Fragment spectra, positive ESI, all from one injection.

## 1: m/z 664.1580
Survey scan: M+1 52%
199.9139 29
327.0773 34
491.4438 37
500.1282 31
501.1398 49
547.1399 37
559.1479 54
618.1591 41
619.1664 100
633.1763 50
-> Unknown. RT 1.8 min. CE 50.

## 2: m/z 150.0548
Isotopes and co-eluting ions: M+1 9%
53.0385 6 C4H5+ (loss of C4H3NO2)
65.0386 3 C5H5+ (loss of C3H3NO2)
67.0542 22 C5H7+ (loss of C3HNO2)
79.0543 3 C6H7+ (loss of C2HNO2)
93.0573 1
94.0650 50 C6H8N+ (loss of C2O2)
95.0489 1
106.0650 12 C7H8N+ (loss of CO2)
122.0600 28 C7H8NO+ (loss of CO)
150.0549 100 C8H8NO2+ (precursor)
-> The ion is C8H8NO2+. Estimated probability 1.00. RT 1.8 min. CE 50.

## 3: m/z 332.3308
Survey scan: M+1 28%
58.0651 40 C3H8N+
91.0541 100 C7H7+
240.2685 26 C16H34N+ (loss of C7H8)
332.3309 63 C23H42N+ (precursor)
-> The ion is C23H42N+. Likely class: Benzene and substituted derivatives. Estimated probability 1.00. RT 1.8 min. CE 50.

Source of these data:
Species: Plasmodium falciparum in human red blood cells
Mass spectrometer: Thermo Orbitrap Exploris 240
Run details: strain: PfD7-GFP; health: infected; time: 12 h; dose: 41 µM; material: red blood cells; chromatography: HILIC; Atlantis Premier BEH Z-HILIC (100 x 2.1mm, 1.7um)
Data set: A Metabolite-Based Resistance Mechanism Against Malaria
